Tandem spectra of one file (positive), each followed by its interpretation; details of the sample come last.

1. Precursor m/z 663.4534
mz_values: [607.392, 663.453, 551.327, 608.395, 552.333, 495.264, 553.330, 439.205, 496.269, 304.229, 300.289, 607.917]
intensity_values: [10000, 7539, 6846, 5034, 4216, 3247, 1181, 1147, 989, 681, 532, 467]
annotation: ["C38H56O4P+", "precursor", "C34H48O4P+", null, null, null, null, "C26H32O4P+", null, null, null, null]
Interpretation: C42H63O4P, seen as [M+H]+. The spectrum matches Tris(2,4-di-tert-butylphenyl)phosphate, CC(C)(C)c1ccc(OP(=O)(Oc2ccc(C(C)(C)C)cc2C(C)(C)C)Oc2ccc(C(C)(C)C)cc2C(C)(C)C)c(C(C)(C)C)c1 (MSI level 2). Stereochemistry is not determined. Class: Organic acids and derivatives > Organic phosphoric acids and derivatives. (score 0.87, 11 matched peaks). RT = 1358 s

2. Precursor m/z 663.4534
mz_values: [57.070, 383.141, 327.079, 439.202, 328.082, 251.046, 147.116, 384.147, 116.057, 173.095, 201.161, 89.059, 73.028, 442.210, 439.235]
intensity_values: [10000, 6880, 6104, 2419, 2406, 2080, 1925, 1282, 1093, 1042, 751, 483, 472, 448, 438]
annotation: ["C4H9+", "C22H24O4P+", "C18H16O4P+", null, null, "C12H12O4P+", "C11H15+", null, null, null, null, null, null, null, null]
Interpretation: Likely formula C42H63O4P ([M+H]+, ion C42H64O4P+). Class: Organic phosphoric acids and derivatives. (p = 0.94). RT = 1358 s.
Ranked candidates for C42H63O4P [M+H]+: Tris(2,4-di-tert-butylphenyl)phosphate, CC(C)(C)c1ccc(OP(=O)(Oc2ccc(C(C)(C)C)cc2C(C)(C)C)Oc2ccc(C(C)(C)C)cc2C(C)(C)C)c(C(C)(C)C)c1: 0.46 | tris[2-(2,4,4-trimethylpentan-2-yl)phenyl] phosphate, CC(C)(C)CC(C)(C)c1ccccc1OP(=O)(Oc1ccccc1C(C)(C)CC(C)(C)C)Oc1ccccc1C(C)(C)CC(C)(C)C: 0.05 | not listed: 0.49

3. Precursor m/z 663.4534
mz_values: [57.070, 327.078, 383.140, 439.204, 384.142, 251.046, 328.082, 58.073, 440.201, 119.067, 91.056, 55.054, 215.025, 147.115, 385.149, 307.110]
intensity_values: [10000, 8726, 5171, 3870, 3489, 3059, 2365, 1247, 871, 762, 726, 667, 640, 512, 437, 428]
annotation: ["C4H9+", "C18H16O4P+", "C22H24O4P+", "C26H32O4P+", null, null, null, null, null, null, null, "C4H7+", null, null, null, "C16H20O4P+"]
Interpretation: Likely formula C42H63O4P ([M+H]+, ion C42H64O4P+). Class: Organic phosphoric acids and derivatives. (p = 0.95). RT = 1362 s.
Ranked candidates for C42H63O4P [M+H]+: Tris(2,4-di-tert-butylphenyl)phosphate, CC(C)(C)c1ccc(OP(=O)(Oc2ccc(C(C)(C)C)cc2C(C)(C)C)Oc2ccc(C(C)(C)C)cc2C(C)(C)C)c(C(C)(C)C)c1: 0.46 | tris[2-(2,4,4-trimethylpentan-2-yl)phenyl] phosphate, CC(C)(C)CC(C)(C)c1ccccc1OP(=O)(Oc1ccccc1C(C)(C)CC(C)(C)C)Oc1ccccc1C(C)(C)CC(C)(C)C: 0.05 | not listed: 0.49

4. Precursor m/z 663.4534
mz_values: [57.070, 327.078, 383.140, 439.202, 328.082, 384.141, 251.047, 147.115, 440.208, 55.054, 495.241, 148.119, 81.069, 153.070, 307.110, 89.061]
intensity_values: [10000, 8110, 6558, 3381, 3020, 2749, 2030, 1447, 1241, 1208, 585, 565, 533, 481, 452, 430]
annotation: ["C4H9+", "C18H16O4P+", "C22H24O4P+", "C26H32O4P+", null, null, "C12H12O4P+", null, null, "C4H7+", null, null, "C6H9+", "C12H9+", "C16H20O4P+", null]
Interpretation: Likely formula C42H63O4P ([M+H]+, ion C42H64O4P+). Class: Organic phosphoric acids and derivatives. (p = 0.95). RT = 1363 s.
Ranked candidates for C42H63O4P [M+H]+: Tris(2,4-di-tert-butylphenyl)phosphate, CC(C)(C)c1ccc(OP(=O)(Oc2ccc(C(C)(C)C)cc2C(C)(C)C)Oc2ccc(C(C)(C)C)cc2C(C)(C)C)c(C(C)(C)C)c1: 0.46 | tris[2-(2,4,4-trimethylpentan-2-yl)phenyl] phosphate, CC(C)(C)CC(C)(C)c1ccccc1OP(=O)(Oc1ccccc1C(C)(C)CC(C)(C)C)Oc1ccccc1C(C)(C)CC(C)(C)C: 0.05 | not listed: 0.49

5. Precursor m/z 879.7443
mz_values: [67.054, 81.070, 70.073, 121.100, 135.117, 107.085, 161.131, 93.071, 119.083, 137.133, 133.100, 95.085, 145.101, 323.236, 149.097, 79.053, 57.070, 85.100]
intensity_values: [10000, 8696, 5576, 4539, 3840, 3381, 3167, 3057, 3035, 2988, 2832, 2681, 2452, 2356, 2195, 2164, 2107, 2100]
annotation: ["C5H7+", "C6H9+", null, null, "C10H15+", "C8H11+", null, "C7H9+", null, "C10H17+", null, "C7H11+", "C11H13+", null, "C10H13O+", null, "C4H9+", "C6H13+"]
Interpretation: Likely formula C57H98O6 ([M+H]+, ion C57H99O6+). Class: Glycerolipids. (p = 1.00). RT = 1363 s

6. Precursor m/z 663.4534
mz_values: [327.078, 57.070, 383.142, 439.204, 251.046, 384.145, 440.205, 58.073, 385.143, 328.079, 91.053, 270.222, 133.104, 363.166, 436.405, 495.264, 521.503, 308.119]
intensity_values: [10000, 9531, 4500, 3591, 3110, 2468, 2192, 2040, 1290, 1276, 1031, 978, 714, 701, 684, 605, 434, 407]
annotation: ["C18H16O4P+", "C4H9+", "C22H24O4P+", "C26H32O4P+", "C12H12O4P+", null, null, null, null, null, null, null, null, null, null, null, null, null]
Interpretation: Likely formula C42H63O4P ([M+H]+, ion C42H64O4P+). (p = 0.94). RT = 1369 s.
Ranked candidates for C42H63O4P [M+H]+: Tris(2,4-di-tert-butylphenyl)phosphate, CC(C)(C)c1ccc(OP(=O)(Oc2ccc(C(C)(C)C)cc2C(C)(C)C)Oc2ccc(C(C)(C)C)cc2C(C)(C)C)c(C(C)(C)C)c1: 0.46 | tris[2-(2,4,4-trimethylpentan-2-yl)phenyl] phosphate, CC(C)(C)CC(C)(C)c1ccccc1OP(=O)(Oc1ccccc1C(C)(C)CC(C)(C)C)Oc1ccccc1C(C)(C)CC(C)(C)C: 0.05 | not listed: 0.49

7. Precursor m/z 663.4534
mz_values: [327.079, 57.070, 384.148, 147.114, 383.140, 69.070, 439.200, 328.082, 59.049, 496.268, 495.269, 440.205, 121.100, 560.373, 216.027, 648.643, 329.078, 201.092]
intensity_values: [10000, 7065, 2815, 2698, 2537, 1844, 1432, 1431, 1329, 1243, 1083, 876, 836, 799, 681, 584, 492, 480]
annotation: ["C18H16O4P+", "C4H9+", "C22H25O4P+•", null, "C22H24O4P+", "C5H9+", null, null, "C3H7O+", null, null, null, null, null, null, null, null, null]
Interpretation: Likely formula C42H63O4P ([M+H]+, ion C42H64O4P+). (p = 0.93). RT = 1370 s.
Ranked candidates for C42H63O4P [M+H]+: Tris(2,4-di-tert-butylphenyl)phosphate, CC(C)(C)c1ccc(OP(=O)(Oc2ccc(C(C)(C)C)cc2C(C)(C)C)Oc2ccc(C(C)(C)C)cc2C(C)(C)C)c(C(C)(C)C)c1: 0.45 | tris[2-(2,4,4-trimethylpentan-2-yl)phenyl] phosphate, CC(C)(C)CC(C)(C)c1ccccc1OP(=O)(Oc1ccccc1C(C)(C)CC(C)(C)C)Oc1ccccc1C(C)(C)CC(C)(C)C: 0.05 | not listed: 0.50

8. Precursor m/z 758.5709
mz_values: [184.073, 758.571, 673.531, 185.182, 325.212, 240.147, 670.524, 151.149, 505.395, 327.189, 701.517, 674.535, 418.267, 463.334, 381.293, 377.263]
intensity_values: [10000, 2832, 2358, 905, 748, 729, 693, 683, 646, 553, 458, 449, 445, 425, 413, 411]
annotation: ["C5H15NO4P+", "precursor", null, null, null, null, null, "C11H19+", null, null, null, null, null, null, null, null]
Interpretation: Level 3: PC 34:2 | C42H80NO8P | [M+H]+. Only the total of carbons and double bonds is known. RT = 1370 s

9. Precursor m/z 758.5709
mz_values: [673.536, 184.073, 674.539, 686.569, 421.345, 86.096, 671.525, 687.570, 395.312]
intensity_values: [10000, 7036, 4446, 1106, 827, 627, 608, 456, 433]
annotation: [null, "C5H15NO4P+", null, null, "C23H50O4P+", "C5H12N+", null, null, null]
Interpretation: Fragments are those of a phosphatidylcholine. Mass fits PC 34:2, C42H80NO8P, as [M+H]+. Only the total of carbons and double bonds is known. RT = 1371 s

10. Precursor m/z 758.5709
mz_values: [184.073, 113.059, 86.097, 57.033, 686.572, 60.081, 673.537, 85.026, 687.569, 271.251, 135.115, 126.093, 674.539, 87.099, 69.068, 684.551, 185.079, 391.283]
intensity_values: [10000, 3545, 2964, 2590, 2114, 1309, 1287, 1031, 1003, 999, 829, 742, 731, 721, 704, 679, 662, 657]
annotation: ["C5H15NO4P+", "C6H9O2+", "C5H12N+", "C3H5O+", null, "C3H10N+", null, null, "C40H80O6P+", null, null, null, null, null, null, null, null, null]
Interpretation: [M+H]+ of PC 34:2, C42H80NO8P (rule-based lipid annotation). Sum composition; the individual chains are not resolved. RT = 1371 s

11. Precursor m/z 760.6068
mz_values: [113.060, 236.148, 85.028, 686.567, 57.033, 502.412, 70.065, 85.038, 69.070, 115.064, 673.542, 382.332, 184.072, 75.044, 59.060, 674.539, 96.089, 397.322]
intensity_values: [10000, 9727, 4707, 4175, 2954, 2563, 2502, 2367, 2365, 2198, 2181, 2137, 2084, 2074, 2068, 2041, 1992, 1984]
annotation: ["C6H9O2+", null, "C4H5O2+", null, "C3H5O+", null, "C4H8N+", null, "C5H9+", null, "C42H73O6+", "C23H44NO3+", null, "C3H7O2+", null, null, null, null]
Interpretation: [M+H]+ of DGTS 36:4, C46H81NO7 (rule-based lipid annotation). Sum composition; the individual chains are not resolved. RT = 1380 s

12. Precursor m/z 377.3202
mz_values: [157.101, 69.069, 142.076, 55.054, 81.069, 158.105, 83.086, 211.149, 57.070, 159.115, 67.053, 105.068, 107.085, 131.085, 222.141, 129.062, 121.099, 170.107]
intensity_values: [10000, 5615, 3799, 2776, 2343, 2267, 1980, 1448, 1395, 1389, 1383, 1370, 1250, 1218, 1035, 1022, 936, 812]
annotation: ["C12H13+", "C5H9+", null, "C4H7+", "C6H9+", null, "C6H11+", "C16H19+", "C4H9+", null, null, null, "C8H11+", "C10H11+", "C17H18+•", null, null, null]
Interpretation: The ion is C28H41+. (p = 0.93). RT = 1383 s

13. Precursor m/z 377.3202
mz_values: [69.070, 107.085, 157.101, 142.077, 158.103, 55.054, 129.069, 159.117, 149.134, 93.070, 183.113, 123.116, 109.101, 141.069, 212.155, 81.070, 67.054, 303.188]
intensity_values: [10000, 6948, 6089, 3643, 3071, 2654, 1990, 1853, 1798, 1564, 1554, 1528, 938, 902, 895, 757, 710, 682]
annotation: ["C5H9+", null, "C12H13+", "C11H10+•", null, "C4H7+", "C10H9+", "C12H15+", null, "C7H9+", null, "C9H15+", "C8H13+", "C11H9+", null, "C6H9+", "C5H7+", null]
Interpretation: The ion is C28H41+. (p = 0.93). RT = 1386 s

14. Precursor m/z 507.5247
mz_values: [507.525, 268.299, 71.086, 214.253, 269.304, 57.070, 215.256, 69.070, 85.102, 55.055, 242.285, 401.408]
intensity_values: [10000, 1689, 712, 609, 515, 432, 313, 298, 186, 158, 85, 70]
annotation: ["precursor", "C18H38N+", "C5H11+", "C14H32N+", null, "C4H9+", null, "C5H9+", null, "C4H7+", "C16H36N+", null]
Interpretation: Likely formula C33H66N2O ([M+H]+, ion C33H67N2O+). (p = 0.96). RT = 1390 s.
Ranked candidates for C33H66N2O [M+H]+: CCCCCCCCC=CCCCCCCCCNC(=O)NCCCCCCCCCCCCCC (in silico): 0.20 | not listed: 0.80

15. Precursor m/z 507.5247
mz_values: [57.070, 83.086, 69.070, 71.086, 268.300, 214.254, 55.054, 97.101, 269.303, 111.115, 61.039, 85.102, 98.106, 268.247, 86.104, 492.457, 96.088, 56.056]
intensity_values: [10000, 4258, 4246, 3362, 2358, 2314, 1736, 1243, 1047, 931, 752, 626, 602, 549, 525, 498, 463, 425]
annotation: ["C4H9+", "C6H11+", "C5H9+", "C5H11+", "C18H38N+", null, "C4H7+", "C7H13+", null, null, null, "C6H13+", null, null, null, null, null, null]
Interpretation: Likely formula C33H66N2O ([M+H]+, ion C33H67N2O+). (p = 0.97). RT = 1390 s.
Ranked candidates for C33H66N2O [M+H]+: CCCCCCCCC=CCCCCCCCCNC(=O)NCCCCCCCCCCCCCC (in silico): 0.21 | not listed: 0.79

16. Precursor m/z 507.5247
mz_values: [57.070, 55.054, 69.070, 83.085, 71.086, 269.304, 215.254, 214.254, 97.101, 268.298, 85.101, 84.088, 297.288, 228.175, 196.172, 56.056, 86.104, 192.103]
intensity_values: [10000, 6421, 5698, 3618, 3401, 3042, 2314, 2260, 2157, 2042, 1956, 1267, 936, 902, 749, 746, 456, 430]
annotation: ["C4H9+", "C4H7+", "C5H9+", "C6H11+", "C5H11+", null, null, "C14H32N+", "C7H13+", null, "C6H13+", null, null, null, null, null, null, null]
Interpretation: Likely formula C33H66N2O ([M+H]+, ion C33H67N2O+). (p = 0.97). RT = 1394 s.
Ranked candidates for C33H66N2O [M+H]+: CCCCCCCCC=CCCCCCCCCNC(=O)NCCCCCCCCCCCCCC (in silico): 0.21 | not listed: 0.79

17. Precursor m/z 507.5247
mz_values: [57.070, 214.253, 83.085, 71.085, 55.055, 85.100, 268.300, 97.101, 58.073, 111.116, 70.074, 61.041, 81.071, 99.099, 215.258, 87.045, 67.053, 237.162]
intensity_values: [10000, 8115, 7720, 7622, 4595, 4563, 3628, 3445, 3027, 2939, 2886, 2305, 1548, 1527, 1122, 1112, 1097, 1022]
annotation: ["C4H9+", "C14H32N+", "C6H11+", "C5H11+", "C4H7+", null, "C18H38N+", "C7H13+", null, "C8H15+", null, null, null, null, null, null, "C5H7+", null]
Interpretation: The ion is C33H67N2O+. (p = 0.99). RT = 1403 s

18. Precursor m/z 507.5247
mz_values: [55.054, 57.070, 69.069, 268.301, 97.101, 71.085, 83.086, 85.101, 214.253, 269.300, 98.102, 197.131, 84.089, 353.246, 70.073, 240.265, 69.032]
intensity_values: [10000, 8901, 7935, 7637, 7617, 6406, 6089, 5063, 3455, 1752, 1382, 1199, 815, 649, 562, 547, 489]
annotation: ["C4H7+", "C4H9+", "C5H9+", "C18H38N+", "C7H13+", "C5H11+", "C6H11+", "C6H13+", "C14H32N+", null, null, null, null, null, null, null, null]
Interpretation: Likely formula C33H66N2O ([M+H]+, ion C33H67N2O+). (p = 0.98). RT = 1405 s.
Ranked candidates for C33H66N2O [M+H]+: CCCCCCCCC=CCCCCCCCCNC(=O)NCCCCCCCCCCCCCC (in silico): 0.21 | not listed: 0.79

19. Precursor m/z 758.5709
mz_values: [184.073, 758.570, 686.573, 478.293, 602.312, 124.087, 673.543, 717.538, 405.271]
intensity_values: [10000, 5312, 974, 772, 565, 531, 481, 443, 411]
annotation: ["C5H15NO4P+", "precursor", null, "C23H45NO7P+", null, null, null, null, null]
Interpretation: phosphatidylcholine; PC 34:2; C42H80NO8P; [M+H]+. RT = 1405 s

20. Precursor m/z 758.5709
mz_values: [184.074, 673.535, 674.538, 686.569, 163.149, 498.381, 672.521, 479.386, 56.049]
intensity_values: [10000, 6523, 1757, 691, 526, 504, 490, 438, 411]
annotation: ["C5H15NO4P+", null, null, null, "C12H19+", null, null, "C26H56O5P+", "C3H6N+"]
Interpretation: PC 34:2, C42H80NO8P, [M+H]+; phosphatidylcholine by its class-specific fragments. Only the total of carbons and double bonds is known. RT = 1406 s

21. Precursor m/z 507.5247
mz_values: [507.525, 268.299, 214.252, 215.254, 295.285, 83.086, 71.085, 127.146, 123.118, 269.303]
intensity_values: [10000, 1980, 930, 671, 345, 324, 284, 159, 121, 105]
annotation: ["precursor", "C18H38N+", "C14H32N+", null, null, "C6H11+", "C5H11+", null, null, null]
Interpretation: Likely formula C33H66N2O ([M+H]+, ion C33H67N2O+). (p = 0.94). RT = 1406 s.
Ranked candidates for C33H66N2O [M+H]+: CCCCCCCCC=CCCCCCCCCNC(=O)NCCCCCCCCCCCCCC (in silico): 0.20 | not listed: 0.80

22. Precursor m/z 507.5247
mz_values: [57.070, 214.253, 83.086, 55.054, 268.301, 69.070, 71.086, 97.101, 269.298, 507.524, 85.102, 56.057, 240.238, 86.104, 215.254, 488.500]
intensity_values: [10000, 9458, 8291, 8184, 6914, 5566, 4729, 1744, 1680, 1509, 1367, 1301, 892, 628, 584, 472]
annotation: ["C4H9+", "C14H32N+", "C6H11+", "C4H7+", "C18H38N+", "C5H9+", "C5H11+", "C7H13+", null, "precursor", "C6H13+", null, null, null, null, null]
Interpretation: Likely formula C33H66N2O ([M+H]+, ion C33H67N2O+). (p = 0.98). RT = 1406 s.
Ranked candidates for C33H66N2O [M+H]+: CCCCCCCCC=CCCCCCCCCNC(=O)NCCCCCCCCCCCCCC (in silico): 0.21 | not listed: 0.79

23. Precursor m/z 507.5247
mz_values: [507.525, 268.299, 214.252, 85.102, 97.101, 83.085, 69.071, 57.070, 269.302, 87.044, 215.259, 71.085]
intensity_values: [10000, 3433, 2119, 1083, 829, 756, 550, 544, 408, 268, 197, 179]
annotation: ["precursor", "C18H38N+", null, "C6H13+", "C7H13+", "C6H11+", "C5H9+", "C4H9+", null, null, null, "C5H11+"]
Interpretation: The ion is C33H67N2O+. (p = 0.97). RT = 1408 s

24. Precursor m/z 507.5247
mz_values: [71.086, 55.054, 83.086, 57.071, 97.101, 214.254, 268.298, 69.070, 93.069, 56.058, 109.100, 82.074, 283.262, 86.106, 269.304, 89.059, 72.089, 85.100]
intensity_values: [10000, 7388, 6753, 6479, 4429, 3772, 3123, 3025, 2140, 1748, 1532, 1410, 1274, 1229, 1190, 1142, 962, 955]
annotation: ["C5H11+", "C4H7+", "C6H11+", "C4H9+", "C7H13+", "C14H32N+", null, "C5H9+", "C7H9+", null, "C8H13+", null, null, null, null, null, null, null]
Interpretation: Likely formula C33H66N2O ([M+H]+, ion C33H67N2O+). (p = 0.95). RT = 1408 s.
Ranked candidates for C33H66N2O [M+H]+: CCCCCCCCC=CCCCCCCCCNC(=O)NCCCCCCCCCCCCCC (in silico): 0.21 | not listed: 0.79

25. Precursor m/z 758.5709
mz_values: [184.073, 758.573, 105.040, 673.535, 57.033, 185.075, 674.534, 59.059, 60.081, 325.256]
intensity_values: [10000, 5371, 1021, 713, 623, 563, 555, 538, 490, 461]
annotation: ["C5H15NO4P+", "precursor", null, null, "C3H5O+", null, null, null, "C3H10N+", null]
Interpretation: Lipid: PC 34:2 (C42H80NO8P, [M+H]+). Only the total of carbons and double bonds is known. RT = 1409 s

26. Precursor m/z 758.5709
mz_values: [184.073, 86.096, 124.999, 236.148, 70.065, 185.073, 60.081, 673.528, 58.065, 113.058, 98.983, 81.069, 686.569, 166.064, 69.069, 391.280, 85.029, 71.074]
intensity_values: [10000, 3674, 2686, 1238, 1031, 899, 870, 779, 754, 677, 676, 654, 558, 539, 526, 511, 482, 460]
annotation: ["C5H15NO4P+", "C5H12N+", "C2H6O4P+", null, "C4H8N+", null, "C3H10N+", null, "C3H8N+", null, null, null, null, null, "C5H9+", null, "C4H5O2+", null]
Interpretation: Lipid: PC 34:2 (C42H80NO8P, [M+H]+). Sum composition; the individual chains are not resolved. RT = 1409 s

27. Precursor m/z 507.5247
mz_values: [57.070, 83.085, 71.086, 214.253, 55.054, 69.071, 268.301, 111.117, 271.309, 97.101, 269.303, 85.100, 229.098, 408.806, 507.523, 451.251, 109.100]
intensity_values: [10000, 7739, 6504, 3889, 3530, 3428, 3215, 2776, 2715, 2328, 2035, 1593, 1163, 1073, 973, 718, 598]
annotation: ["C4H9+", "C6H11+", "C5H11+", "C14H32N+", "C4H7+", "C5H9+", "C18H38N+", "C8H15+", null, "C7H13+", null, null, null, null, "precursor", null, null]
Interpretation: Likely formula C33H66N2O ([M+H]+, ion C33H67N2O+). (p = 0.97). RT = 1411 s.
Ranked candidates for C33H66N2O [M+H]+: CCCCCCCCC=CCCCCCCCCNC(=O)NCCCCCCCCCCCCCC (in silico): 0.21 | not listed: 0.79

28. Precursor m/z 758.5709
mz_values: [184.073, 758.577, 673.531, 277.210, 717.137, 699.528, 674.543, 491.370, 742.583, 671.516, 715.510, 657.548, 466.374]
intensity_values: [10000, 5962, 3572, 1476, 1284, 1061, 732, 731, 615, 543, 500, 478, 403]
annotation: ["C5H15NO4P+", "precursor", null, null, null, null, null, null, null, null, null, "C42H73O5+", null]
Interpretation: PC 34:2, C42H80NO8P, [M+H]+; phosphatidylcholine by its class-specific fragments. RT = 1416 s

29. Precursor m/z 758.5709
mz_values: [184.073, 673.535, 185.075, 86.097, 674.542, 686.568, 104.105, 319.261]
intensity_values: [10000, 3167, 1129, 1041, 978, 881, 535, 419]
annotation: ["C5H15NO4P+", null, null, "C5H12N+", null, null, null, null]
Interpretation: [M+H]+ of PC 34:2, C42H80NO8P (rule-based lipid annotation). Only the total of carbons and double bonds is known. RT = 1416 s

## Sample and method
Organism: Tolypocladium inflatum
Mass spectrometer: 6545 Q-TOF LC/MS
Preparation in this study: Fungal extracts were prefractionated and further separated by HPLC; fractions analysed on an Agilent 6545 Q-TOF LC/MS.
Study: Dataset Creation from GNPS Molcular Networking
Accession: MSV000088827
